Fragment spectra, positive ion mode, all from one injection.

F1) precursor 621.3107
* 621.311 <100> <C33H51O7P2+ (precursor)>
* 509.187 <32> <C25H35O7P2+>
* 565.250 <23> <C29H43O7P2+ (C4H8 lost)>
* 453.124 <9> <C21H27O7P2+>
* 335.178 <6>
* 279.115 <6>
* 223.052 <6> <C11H12O3P+>
* 271.206 <4> <C19H27O+>
* 419.315 <2> <C26H43O4+>
* 433.155 <2> <C19H31O7P2+>
* 397.061 <2> <C17H19O7P2+>
* 215.143 <2> <C15H19O+>
* 619.338 <1>
* 241.063 <1>
Annotation?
C33H51O7P2+; most likely C33H50O7P2 as [M+H]+. No structure assigned. Likely class: Benzene and substituted derivatives. It comes off at 289 s.
Structure candidates for C33H50O7P2 [M+H]+, most likely first: CC(C)(C)c1ccc(OP2OCC3(CO2)COP(=O)(Oc2ccc(C(C)(C)C)cc2C(C)(C)C)OC3)c(C(C)(C)C)c1 (30%) | CC(C)(C)c1ccc(OP2(=O)OCC3(CO2)COP(=O)(c2ccc(C(C)(C)C)cc2C(C)(C)C)OC3)c(C(C)(C)C)c1 (in silico) (4%) | not listed (66%)

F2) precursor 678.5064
* 678.508 <100> <C36H73NO8P+ (precursor)>
* 623.502 <45> <C34H72O7P+ (C2HNO lost)>
* 184.073 <44> <C5H15NO4P+>
* 301.142 <4>
* 353.361 <4>
* 302.146 <4>
* 623.304 <3>
* 580.473 <3>
* 523.413 <2> <C28H60O6P+>
* 580.526 <2> <C36H70NO4+ (H3PO4 lost)>
* 520.427 <2>
* 540.465 <2>
* 623.330 <2>
* 623.358 <2>
Which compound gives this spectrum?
Lipid: PC 28:0 (C36H72NO8P, [M+H]+). It comes off at 310 s.

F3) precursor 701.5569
* 701.559 <100> <C39H78N2O6P+ (precursor)>
* 184.073 <42> <C5H15NO4P+>
* 678.508 <16>
* 623.502 <5>
* 683.551 <1>
Best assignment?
SM 34:2;O2, C39H77N2O6P, [M+H]+; sphingomyelin by its class-specific fragments. It comes off at 310 s.

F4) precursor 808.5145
* 723.541 <100>
* 701.561 <75> <C43H75NO6+•>
* 623.503 <48>
* 808.515 <44> <C44H75NO10P+ (precursor)>
* 664.465 <26>
* 540.474 <16>
* 678.506 <5>
* 184.071 <5>
* 723.434 <3>
Annotation?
phosphatidylserine; PS 38:6; C44H74NO10P; [M+H]+. Only the total of carbons and double bonds is known. It comes off at 310 s.

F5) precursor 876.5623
* 599.502 <100> <C39H67O4+>
* 859.570 <69>
* 876.556 <27> <C45H83NO13P+ (precursor)>
* 736.527 <15> <C42H75NO7P+>
* 313.274 <6> <C19H37O3+>
Annotation?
Lipid: PI 36:4 (C45H79O13P, [M+NH4]+). It comes off at 318 s.

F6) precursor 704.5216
* 701.558 <100>
* 704.521 <65> <C38H75NO8P+ (precursor)>
* 184.072 <64> <C5H15NO4P+>
* 653.442 <63>
* 670.464 <26>
What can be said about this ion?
PC 30:1, C38H74NO8P, [M+H]+; phosphatidylcholine by its class-specific fragments. Sum composition; the individual chains are not resolved. It comes off at 319 s.

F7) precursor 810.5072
* 810.507 <100> <C47H73NO8P+ (precursor)>
* 669.487 <67> <C45H65O4+>
* 778.537 <44>
* 599.503 <15> <C39H67O4+>
* 625.518 <13> <C41H69O4+>
* 784.506 <12> <C46H73O8P+•>
* 385.272 <5>
* 711.493 <3> <C47H67O5+ (H6NO3P lost)>
* 740.544 <2>
What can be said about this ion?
Level 3: PE 42:11 | C47H72NO8P | [M+H]+. It comes off at 320 s.

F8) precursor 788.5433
* 599.502 <100> <C39H67O4+>
* 689.558 <24>
* 788.540 <22> <C42H79NO10P+ (precursor)>
* 771.515 <13> <C42H76O10P+ (NH3 lost)>
* 723.513 <10> <C38H76O10P+ (C4H3N lost)>
* 313.273 <7> <C19H37O3+>
* 184.073 <4> <C5H15NO4P+>
* 625.524 <3>
* 730.534 <2>
Which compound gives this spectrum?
Ion formula C42H79NO10P+; adduct and structure open. It comes off at 325 s.

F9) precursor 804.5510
* 804.554 <100> <C46H79NO8P+ (precursor)>
* 599.504 <46> <C39H67O4+>
* 184.073 <24> <C5H15NO4P+>
* 788.533 <9> <C46H77O8P+•>
* 800.525 <7>
* 689.561 <6> <C43H78O4P+>
* 771.520 <5> <C45H74NO7P+•>
* 313.274 <3> <C19H37O3+>
* 723.527 <2> <C42H76O7P+ (C4H3NO lost)>
* 413.261 <2>
* 414.268 <2>
* 647.498 <1>
What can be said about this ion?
Lipid: PC 38:7 (C46H78NO8P, [M+H]+). It comes off at 325 s.

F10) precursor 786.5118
* 786.506 <100> <C45H73NO8P+ (precursor)>
* 645.487 <75> <C43H65O4+>
* 754.538 <49>
* 601.516 <17> <C39H69O4+>
* 728.515 <9> <C44H73O6P+•>
* 721.583 <6>
* 184.072 <5>
* 599.500 <4> <C39H67O4+>
* 771.521 <3>
* 385.272 <2>
What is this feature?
Precursor ion composition C45H73NO8P+; no structure assigned. It comes off at 328 s.

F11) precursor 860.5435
* 675.532 <100>
* 860.541 <91> <C48H79NO10P+ (precursor)>
* 777.232 <28>
* 817.261 <26>
* 817.560 <16>
* 792.525 <12> <C45H77O9P+•>
* 776.231 <12>
* 730.535 <9>
* 219.174 <7> <C15H23O+>
* 385.272 <7>
* 371.103 <4> <C20H20O5P+>
* 843.494 <4>
* 843.454 <3>
* 624.504 <3>
What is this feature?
phosphatidylserine; PS 42:8; C48H78NO10P; [M+H]+. It comes off at 330 s.

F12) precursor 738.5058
* 738.513 <100> <C41H73NO8P+ (precursor)>
* 597.488 <85> <C39H65O4+>
* 725.558 <52>
* 666.485 <17> <C38H69NO6P+ (C3H4O2 lost)>
* 542.491 <11> <C36H64NO2+>
* 311.258 <8> <C19H35O3+>
* 184.072 <2>
Identity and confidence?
Fragments are those of a phosphatidylethanolamine. Mass fits PE 36:5, C41H72NO8P, as [M+H]+. It comes off at 348 s.

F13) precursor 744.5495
* 184.074 <100> <C5H15NO4P+>
* 729.593 <80>
* 744.555 <44> <C41H79NO8P+ (precursor)>
* 711.580 <3>
* 125.001 <2>
Which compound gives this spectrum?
Best ion formula, uncertain: C41H79NO8P+. It comes off at 353 s.

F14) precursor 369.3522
* 369.351 <100> <C27H45+ (precursor)>
* 147.117 <22> <C11H15+>
* 161.133 <14> <C12H17+>
* 135.117 <14> <C10H15+>
* 175.147 <7>
* 119.084 <6>
* 149.131 <6> <C11H17+>
* 133.100 <5>
* 259.241 <5> <C19H31+>
* 215.182 <5>
* 123.116 <4>
* 243.211 <4> <C18H27+>
* 121.100 <4>
* 229.196 <4> <C17H25+>
Identity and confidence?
Ion formula C27H45+; adduct and structure open. Likely class: Steroids and steroid derivatives. It comes off at 360 s.

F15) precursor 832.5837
* 832.584 <100> <C48H83NO8P+ (precursor)>
* 810.582 <25>
* 184.073 <21> <C5H15NO4P+>
* 822.597 <8>
* 809.574 <8>
* 829.938 <1>
Annotation?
PC 40:7, C48H82NO8P, [M+H]+; phosphatidylcholine by its class-specific fragments. It comes off at 362 s.

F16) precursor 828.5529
* 828.552 <100> <C46H80NNaO8P+ (precursor)>
* 769.480 <18> <C43H71NaO8P+ (C3H9N lost)>
* 645.486 <16>
* 673.521 <2> <C45H69O4+>
* 814.537 <2> <C45H78NNaO8P+ (CH2 lost)>
* 623.500 <2>
* 806.571 <1>
* 825.912 <1>
* 807.572 <1>
* 146.981 <1>
Identity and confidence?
C46H80NNaO8P+; most likely C46H80NO8P as [M+Na]+. No structure assigned. Likely class: Glycerophospholipids. It comes off at 365 s.

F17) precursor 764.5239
* 623.503 <100> <C41H67O4+>
* 764.526 <96> <C43H75NO8P+ (precursor)>
* 720.594 <20>
* 184.074 <6> <C5H15NO4P+>
Which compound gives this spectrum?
Ion formula C43H75NO8P+; adduct and structure open. Likely class: Glycerophospholipids. It comes off at 366 s.

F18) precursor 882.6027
* 882.601 <100> <C52H85NO8P+ (precursor)>
* 184.073 <17> <C5H15NO4P+>
* 758.570 <17>
* 816.566 <10> <C51H79NO5P+ (CH6O3 lost)>
* 782.563 <6> <C51H77NO3P+>
* 631.558 <3>
* 697.518 <3>
* 675.527 <2>
* 627.536 <2>
* 879.776 <1>
* 832.592 <1>
* 833.587 <1>
Which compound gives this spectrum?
Lipid: PC 44:10 (C52H84NO8P, [M+H]+). It comes off at 367 s.

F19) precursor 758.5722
* 758.568 <100> <C42H81NO8P+ (precursor)>
* 184.073 <37> <C5H15NO4P+>
* 756.154 <7>
* 125.000 <3> <C2H6O4P+>
* 184.856 <2>
* 496.340 <2> <C24H51NO7P+>
* 184.962 <2>
* 185.168 <2>
* 185.065 <2>
* 739.575 <2>
* 86.097 <1>
* 575.503 <1>
* 502.328 <1>
* 478.327 <1>
What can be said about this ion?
Level 3: PC 34:2 | C42H80NO8P | [M+H]+. Co-elutes with F18, which gives this ion as a fragment: possibly formed in the source. It comes off at 369 s.

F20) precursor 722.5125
* 722.516 <100> <C41H73NO7P+ (precursor)>
* 359.258 <46> <C23H35O3+>
* 364.261 <27>
* 581.493 <17> <C39H65O3+>
* 482.265 <5> <C25H41NO6P+>
* 184.073 <4> <C5H15NO4P+>
* 704.497 <2> <C41H71NO6P+ (H2O lost)>
* 279.268 <2> <C19H35O+>
* 266.285 <2>
* 185.076 <1>
* 720.213 <1>
* 438.297 <1>
* 201.163 <1>
Best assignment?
Ion formula C41H73NO7P+; adduct and structure open. Likely class: Glycerophospholipids. It comes off at 373 s.

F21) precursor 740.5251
* 599.502 <100> <C39H67O4+>
* 740.522 <70> <C41H75NO8P+ (precursor)>
* 313.273 <19> <C19H37O3+>
* 716.554 <4>
* 575.506 <3>
* 330.279 <2>
Annotation?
Lipid: PE 36:4 (C41H74NO8P, [M+H]+). It comes off at 378 s.

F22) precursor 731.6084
* 731.605 <100> <C41H84N2O6P+ (precursor)>
* 184.073 <49> <C5H15NO4P+>
* 713.596 <14> <C41H82N2O5P+ (H2O lost)>
* 729.277 <6>
* 184.856 <5>
* 125.000 <5> <C2H6O4P+>
* 185.064 <4>
* 184.964 <3>
* 185.167 <3>
* 86.097 <2>
* 530.527 <1>
* 654.521 <1>
What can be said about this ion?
[M+H]+ of SM 36:1;O2, C41H83N2O6P (rule-based lipid annotation). It comes off at 384 s.

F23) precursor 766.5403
* 625.519 <100> <C41H69O4+>
* 184.073 <20> <C5H15NO4P+>
* 339.290 <13> <C21H39O3+>
* 753.581 <6>
* 581.543 <3>
Which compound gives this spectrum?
Ion formula C43H77NO8P+; adduct and structure open. Likely class: Glycerophospholipids. It comes off at 386 s.

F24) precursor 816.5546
* 675.535 <100> <C45H71O4+>
* 816.555 <98> <C47H79NO8P+ (precursor)>
* 734.572 <22> <C47H76NO5+ (H3O3P lost)>
* 792.594 <14>
* 651.532 <6>
* 184.074 <4>
* 631.558 <2>
What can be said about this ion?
Level 3: PE 42:8 | C47H78NO8P | [M+H]+. It comes off at 387 s.

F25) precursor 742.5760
* 742.565 <100> <C42H81NO7P+ (precursor)>
* 601.519 <44> <C39H69O4+>
* 184.073 <28> <C5H15NO4P+>
* 736.577 <19>
* 735.568 <4>
* 734.570 <4>
* 185.076 <2>
* 186.078 <1>
Best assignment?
[M+H]+ of PC O-34:3, C42H80NO7P (rule-based lipid annotation). It comes off at 389 s.

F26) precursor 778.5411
* 774.544 <100>
* 385.275 <62> <C25H37O3+>
* 778.542 <55> <C44H77NO8P+ (precursor)>
* 637.519 <54> <C42H69O4+>
* 390.276 <28> <C20H41NO4P+>
* 633.526 <17>
* 579.536 <5>
* 292.301 <3>
* 508.282 <2>
* 756.536 <2>
What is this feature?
PE 39:6, C44H76NO8P, [M+H]+; phosphatidylethanolamine by its class-specific fragments. It comes off at 395 s.

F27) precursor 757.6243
* 757.620 <100> <C43H86N2O6P+ (precursor)>
* 610.529 <45> <C37H73NO3P+>
* 184.074 <37> <C5H15NO4P+>
* 751.548 <36>
* 609.525 <7>
* 750.540 <3>
* 739.612 <1>
Annotation?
SM 38:2;O2, C43H85N2O6P, [M+H]+; sphingomyelin by its class-specific fragments. Only the total of carbons and double bonds is known. It comes off at 396 s.

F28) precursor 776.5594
* 776.558 <100> <C45H79NO7P+ (precursor)>
* 635.539 <75> <C43H71O3+>
* 758.624 <14>
* 551.503 <4> <C35H67O4+>
* 692.524 <2>
* 184.073 <2>
* 386.275 <2>
Best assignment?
Ion formula C45H79NO7P+; adduct and structure open. Likely class: Glycerophospholipids. It comes off at 399 s.

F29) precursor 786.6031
* 786.601 <100> <C44H85NO8P+ (precursor)>
* 184.073 <54> <C5H15NO4P+>
* 784.097 <6>
* 760.590 <5>
* 125.000 <3> <C2H6O4P+>
* 522.356 <2> <C26H53NO7P+>
* 184.961 <2>
* 504.344 <2>
* 184.856 <1>
* 185.168 <1>
Annotation?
PC 36:2, C44H84NO8P, [M+H]+; phosphatidylcholine by its class-specific fragments. It comes off at 401 s.

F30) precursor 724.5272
* 724.528 <100> <C41H75NO7P+ (precursor)>
* 579.536 <48> <C37H71O4+>
* 361.274 <39> <C23H37O3+>
* 364.261 <22>
* 583.509 <12> <C39H67O3+>
* 694.535 <8>
* 484.280 <3> <C25H43NO6P+>
* 706.520 <2>
* 203.179 <2>
* 279.268 <2>
* 269.224 <2>
* 266.285 <1>
* 722.224 <1>
* 438.297 <1>
Which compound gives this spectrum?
Ion formula C41H75NO7P+; adduct and structure open. Likely class: Glycerophospholipids. It comes off at 403 s.

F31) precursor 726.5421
* 726.543 <100> <C41H77NO7P+ (precursor)>
* 585.525 <68> <C39H69O3+>
* 724.529 <35>
* 361.275 <13> <C23H37O3+>
* 337.274 <8> <C21H37O3+>
* 579.534 <8> <C37H71O4+>
* 364.263 <7>
* 583.506 <5> <C39H67O3+>
* 390.276 <4> <C20H41NO4P+>
* 339.289 <2>
* 694.537 <1>
Best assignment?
C41H77NO7P+; most likely C41H76NO7P as [M+H]+. No structure assigned. Likely class: Glycerophospholipids. It comes off at 403 s.

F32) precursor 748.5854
* 748.584 <100> <C41H83NO8P+ (precursor)>
* 726.545 <25>
* 184.073 <24> <C5H15NO4P+>
* 585.526 <22> <C39H69O3+>
* 724.527 <4>
* 385.274 <3> <C25H37O3+>
* 337.275 <2>
* 364.261 <2>
* 390.280 <1> <C27H36NO+>
* 607.507 <1>
* 579.534 <1>
* 361.274 <1>
Which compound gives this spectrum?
Lipid: PC 33:0 (C41H82NO8P, [M+H]+). It comes off at 404 s.

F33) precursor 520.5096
* 520.509 <100> <C34H66NO2+ (precursor)>
* 264.268 <83> <C18H34N+>
* 282.279 <10> <C18H36NO+>
* 502.497 <8> <C34H64NO+ (H2O lost)>
* 252.269 <7> <C17H34N+>
* 490.494 <3>
* 256.261 <2>
Identity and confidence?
Ion formula C34H66NO2+; adduct and structure open. Likely class: Sphingolipids. It comes off at 406 s.

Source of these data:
Run type: pooled QC
Data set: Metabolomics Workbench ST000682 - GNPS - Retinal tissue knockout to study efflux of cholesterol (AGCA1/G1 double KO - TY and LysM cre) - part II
